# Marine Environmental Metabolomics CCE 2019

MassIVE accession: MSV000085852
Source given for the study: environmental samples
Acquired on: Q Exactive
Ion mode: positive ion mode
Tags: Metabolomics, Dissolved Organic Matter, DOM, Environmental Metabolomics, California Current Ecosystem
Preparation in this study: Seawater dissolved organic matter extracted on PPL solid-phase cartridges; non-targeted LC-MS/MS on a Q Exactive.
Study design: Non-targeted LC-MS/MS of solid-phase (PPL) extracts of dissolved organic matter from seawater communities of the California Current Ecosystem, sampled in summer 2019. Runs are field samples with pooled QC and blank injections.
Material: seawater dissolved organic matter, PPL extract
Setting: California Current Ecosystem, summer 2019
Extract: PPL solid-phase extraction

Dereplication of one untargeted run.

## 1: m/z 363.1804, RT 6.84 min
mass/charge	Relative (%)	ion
107.0859	30	C8H11+
109.0654	29	C7H9O+
119.0859	29	C9H11+
133.1013	29	C10H13+
145.1015	28	C11H13+
157.1013	36	C12H13+
171.1171	41	C13H15+ (C7H12O6 lost)
183.1168	28	C14H15+ (C6H12O6 lost)
185.1329	27	C14H17+ (C6H10O6 lost)
187.1116	31	C13H15O+ (C7H12O5 lost)
197.0968	29	C14H13O+ (C6H14O5 lost)
197.1331	34	C15H17+ (C5H10O6 lost)
199.1120	33	C14H15O+ (C6H12O5 lost)
201.0912	29	C13H13O2+ (C7H14O4 lost)
203.1066	27	C13H15O2+ (C7H12O4 lost)
211.1126	35	C15H15O+ (C5H12O5 lost)
215.1067	41	C14H15O2+ (C6H12O4 lost)
225.1274	35	C16H17O+ (C4H10O5 lost)
229.1229	36	C15H17O2+ (C5H10O4 lost)
239.1433	35	C17H19O+ (C3H8O5 lost)
243.1008	32
243.1382	33	C16H19O2+ (C4H8O4 lost)
257.1172	38	C16H17O3+ (C4H10O3 lost)
257.1535	39
267.1385	28	C18H19O2+ (C2H8O4 lost)
271.1348	28	C17H19O3+ (C3H8O3 lost)
271.1687	36
285.1131	34	C17H17O4+ (C3H10O2 lost)
285.1490	62	C18H21O3+ (C2H6O3 lost)
299.1644	54	C19H23O3+ (CH2O2 + H2O lost)
303.1239	28	C17H19O5+ (C3H8O lost)
303.1566	30
317.1755	43	C19H25O4+ (CH2O2 lost)
327.1593	52	C20H23O4+ (2 H2O lost)
345.1701	90	C20H25O5+ (H2O lost)
363.1813	100	C20H27O6+ precursor
ID: Composition C20H27O6+; not identified further. Confidence 1.00.

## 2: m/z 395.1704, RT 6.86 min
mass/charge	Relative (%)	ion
107.0859	43	C8H11+
109.0653	43	C7H9O+
119.0858	43	C9H11+
157.1015	47	C12H13+
159.0806	43	C11H11O+
159.1170	42	C12H15+
171.1170	42	C13H15+
173.0966	53	C12H13O+
199.1120	44	C14H15O+ (C6H12O7 lost)
201.0911	49	C13H13O2+ (C7H14O6 lost)
211.1118	54	C15H15O+ (C5H12O7 lost)
213.1277	44	C15H17O+ (C5H10O7 lost)
215.1070	68	C14H15O2+ (C6H12O6 lost)
217.1223	43	C14H17O2+ (C6H10O6 lost)
225.1281	45	C16H17O+ (C4H10O7 lost)
229.1221	83
239.1077	43
243.1024	56	C15H15O3+ (C5H12O5 lost)
243.1381	56	C16H19O2+ (C4H8O6 lost)
257.1171	79
271.1332	78	C17H19O3+ (C3H8O5 lost)
275.1280	62	C16H19O4+ (C4H8O4 lost)
285.1125	58	C17H17O4+ (C3H10O4 lost)
285.1483	47
289.1440	44	C17H21O4+ (C3H6O4 lost)
299.1281	71	C18H19O4+ (C2H8O4 lost)
299.1640	47
303.1230	66	C17H19O5+ (C3H8O3 lost)
317.1387	100	C18H21O5+ (C2H6O3 lost)
331.1540	58
335.1499	46	C18H23O6+ (C2H4O2 lost)
345.1332	63
363.1447	61	C19H23O7+ (CH4O lost)
377.1557	63
378.1579	51
395.1720	90	C20H27O8+ precursor
ID: Ion C20H27O8+, likely [M+H]+ of C20H26O8; structure open. Confidence 0.95.

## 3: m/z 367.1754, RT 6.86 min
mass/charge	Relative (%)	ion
107.0859	48	C8H11+
109.0649	47	C7H9O+
131.0856	45	C10H11+
145.1011	53	C11H13+
157.1013	56	C12H13+
159.0806	51	C11H11O+
159.1170	53	C12H15+
173.0963	59	C12H13O+ (C7H14O6 lost)
187.1119	72	C13H15O+ (C6H12O6 lost)
201.0909	61	C13H13O2+ (C6H14O5 lost)
201.1275	55	C14H17O+ (C5H10O6 lost)
211.1120	50
215.1068	73	C14H15O2+ (C5H12O5 lost)
229.0870	59
229.1225	95	C15H17O2+ (C4H10O5 lost)
233.1168	44
243.1016	51
243.1378	94	C16H19O2+ (C3H8O5 lost)
247.0958	51
247.1330	50	C15H19O3+ (C4H8O4 lost)
257.1166	59
261.1121	45	C15H17O4+ (C4H10O3 lost)
261.1478	45
271.1341	87	C17H19O3+ (C2H8O4 lost)
275.1294	55	C16H19O4+ (C3H8O3 lost)
289.1085	52	C16H17O5+ (C3H10O2 lost)
289.1451	100	C17H21O4+ (C2H6O3 lost)
303.1607	70	C18H23O4+ (CH2O2 + H2O lost)
307.1557	49	C17H23O5+ (C2H4O2 lost)
317.1402	81	C18H21O5+ (CH6O2 lost)
331.1555	59	C19H23O5+ (2 H2O lost)
332.1586	52
335.1482	52
349.1663	87	C19H25O6+ (H2O lost)
350.1685	73
367.1779	68	C19H27O7+ precursor
ID: Ion C19H27O7+, likely [M+H]+ of C19H26O7; structure open. Confidence 0.95.

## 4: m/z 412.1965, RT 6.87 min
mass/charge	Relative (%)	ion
157.1013	20	C12H13+
171.1165	16	C13H15+
173.0963	17	C12H13O+
211.1125	19	C15H15O+
213.1273	17	C15H17O+ (C5H13NO7 lost)
215.1072	20	C14H15O2+ (C6H15NO6 lost)
229.1226	27	C15H17O2+ (C5H13NO6 lost)
239.1078	19
243.1020	21
243.1383	24	C16H19O2+ (C4H11NO6 lost)
253.1238	16	C17H17O2+ (C3H13NO6 lost)
257.1189	38
257.1550	17	C17H21O2+ (C3H9NO6 lost)
271.1345	39	C17H19O3+ (C3H11NO5 lost)
275.1295	21	C16H19O4+ (C4H11NO4 lost)
285.1137	28	C17H17O4+ (C3H13NO4 lost)
285.1502	23	C18H21O3+ (C2H9NO5 lost)
289.1454	30	C17H21O4+ (C3H9NO4 lost)
299.1295	40	C18H19O4+ (C2H11NO4 lost)
303.1243	26	C17H19O5+ (C3H11NO3 lost)
303.1610	26	C18H23O4+ (C2H7NO4 lost)
313.1450	19	C19H21O4+ (CH9NO4 lost)
317.1402	56	C18H21O5+ (C2H9NO3 lost)
327.1246	16	C19H19O5+ (CH11NO3 lost)
331.1560	49	C19H23O5+ (CH7NO3 lost)
331.1919	19
335.1511	30	C18H23O6+ (C2H7NO2 lost)
345.1352	47	C19H21O6+ (CH9NO2 lost)
345.1721	16
349.1668	47	C19H25O6+ (CH5NO2 lost)
359.1504	36	C20H23O6+ (2 H2O + NH3 lost)
359.1881	31
363.1461	57	C19H23O7+ (CH7NO lost)
377.1615	100	C20H25O7+ (H2O + NH3 lost)
377.1992	37
395.1691	60
ID: Ion C20H30NO8+, likely [M+NH4]+ of C20H26O8; structure open. Confidence 0.99.

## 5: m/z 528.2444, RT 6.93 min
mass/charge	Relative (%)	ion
81.0705	16	C6H9+
83.0499	18	C5H7O+
93.0706	16	C7H9+
95.0499	16	C6H7O+
105.0705	16	C8H9+
109.0652	23	C7H9O+
123.0808	20	C8H11O+
133.1011	18	C10H13+
135.0805	20	C9H11O+
137.0603	15	C8H9O2+
147.0804	17	C10H11O+
151.0759	15	C9H11O2+
153.0550	15	C8H9O3+
161.0967	16	C11H13O+
165.0911	15	C10H13O2+
167.0705	18	C9H11O3+
182.1541	100	C11H20NO+
189.0916	15	C12H13O2+
191.1070	16	C12H15O2+
299.1279	22
313.1436	15
327.1234	18
341.1387	18
355.1563	15
373.1651	18
383.1513	18	C22H23O6+ (C3H15NO5 lost)
387.1440	15
401.1137	18
401.1656	18
415.1791	24
433.1472	21
433.1899	16
443.1724	24	C24H27O8+ (CH11NO3 lost)
461.1866	29
479.1552	25
493.2176	15
ID: Composition C25H38NO11+; not identified further. This ion alone may not settle the call. Confidence 0.91.

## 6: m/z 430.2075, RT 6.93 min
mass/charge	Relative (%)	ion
215.1072	49	C14H15O2+
219.1007	39
229.0870	35	C14H13O3+
229.1223	48	C15H17O2+
233.1167	40
243.1016	42
247.1328	35
257.1175	60
261.1129	52
271.0973	38
275.0921	36
275.1284	63
285.1126	53	C17H17O4+ (C3H15NO5 lost)
289.1078	39
289.1440	55	C17H21O4+ (C3H11NO5 lost)
293.1394	37	C16H21O5+ (C4H11NO4 lost)
303.1233	78	C17H19O5+ (C3H13NO4 lost)
307.1183	37
317.1389	82	C18H21O5+ (C2H11NO4 lost)
321.0975	40
321.1339	54	C17H21O6+ (C3H11NO3 lost)
331.1175	36
335.1127	49
335.1497	98	C18H23O6+ (C2H9NO3 lost)
345.1335	47	C19H21O6+ (CH11NO3 lost)
349.1282	42
349.1656	41	C19H25O6+ (CH7NO3 lost)
353.1606	46	C18H25O7+ (C2H7NO2 lost)
363.1444	100	C19H23O7+ (CH9NO2 lost)
367.1766	46	C19H27O7+ (CH5NO2 lost)
377.1568	38
381.1161	35
381.1554	88	C19H25O8+ (CH7NO lost)
392.2797	60
395.1708	83	C20H27O8+ (H2O + NH3 lost)
413.1871	42
ID: Ion C20H32NO9+, likely [M+NH4]+ of C20H28O9; structure open. Confidence 0.98.

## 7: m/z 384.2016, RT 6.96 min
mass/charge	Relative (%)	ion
119.0858	18	C9H11+
157.1013	20	C12H13+
173.0963	19	C12H13O+
201.0913	22	C13H13O2+ (C6H17NO5 lost)
201.1273	21	C14H17O+ (C5H13NO6 lost)
215.1074	22
217.1227	18	C14H17O2+ (C5H13NO5 lost)
229.0869	22
229.1222	33
243.1383	34	C16H19O2+ (C3H11NO5 lost)
247.0969	24
247.1335	22	C15H19O3+ (C4H11NO4 lost)
257.1180	18	C16H17O3+ (C3H13NO4 lost)
257.1542	22	C17H21O2+ (C2H9NO5 lost)
261.1129	26
261.1493	24	C16H21O3+ (C3H9NO4 lost)
271.1336	34	C17H19O3+ (C2H11NO4 lost)
275.0924	19
275.1284	26	C16H19O4+ (C3H11NO3 lost)
285.1490	23	C18H21O3+ (CH9NO4 lost)
289.1080	32	C16H17O5+ (C3H13NO2 lost)
289.1440	51	C17H21O4+ (C2H9NO3 lost)
303.1595	53	C18H23O4+ (CH7NO3 lost)
307.1182	23	C16H19O6+ (C3H11NO lost)
307.1547	74	C17H23O5+ (C2H7NO2 lost)
317.1027	20
317.1390	40	C18H21O5+ (CH9NO2 lost)
321.1336	24	C17H21O6+ (C2H9NO lost)
321.1705	53	C18H25O5+ (CH5NO2 lost)
331.1543	45	C19H23O5+ (2 H2O + NH3 lost)
335.1129	30
335.1499	45	C18H23O6+ (CH7NO lost)
349.1274	32
349.1653	100	C19H25O6+ (H2O + NH3 lost)
367.1378	32
367.1759	67	C19H27O7+ (NH3 lost)
ID: Ion C19H30NO7+, likely [M+NH4]+ of C19H26O7; structure open. Confidence 0.99.

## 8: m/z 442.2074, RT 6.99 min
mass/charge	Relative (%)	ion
117.0913	100	C6H13O2+
175.1332	40	C9H19O3+
215.1067	18	C14H15O2+
227.1077	26	C15H15O2+
231.1021	22	C14H15O3+
241.1232	24	C16H17O2+
243.1380	18	C16H19O2+ (C5H13NO7 lost)
245.1175	23	C15H17O3+ (C6H15NO6 lost)
255.1016	21
259.1335	21	C16H19O3+ (C5H13NO6 lost)
269.1174	30
273.1124	22
287.1282	39
297.1122	21	C18H17O4+ (C3H15NO5 lost)
301.1074	18
301.1436	34	C18H21O4+ (C3H11NO5 lost)
305.1385	21	C17H21O5+ (C4H11NO4 lost)
315.1227	38
315.1591	19
319.1537	19
329.1385	45
329.1754	18	C20H25O4+ (CH7NO5 lost)
333.1333	32
343.1173	18
347.1493	59	C19H23O6+ (C2H9NO3 lost)
357.1328	25
361.1644	33
365.1599	34	C19H25O7+ (C2H7NO2 lost)
375.1437	50
379.1770	32	C20H27O7+ (CH5NO2 lost)
389.1536	25
389.2034	22
393.1554	53	C20H25O8+ (CH7NO lost)
407.1694	56
407.2096	23
425.1812	29	C21H29O9+ (NH3 lost)
ID: Ion C21H32NO9+, likely [M+NH4]+ of C21H28O9; structure open. Confidence 0.91.
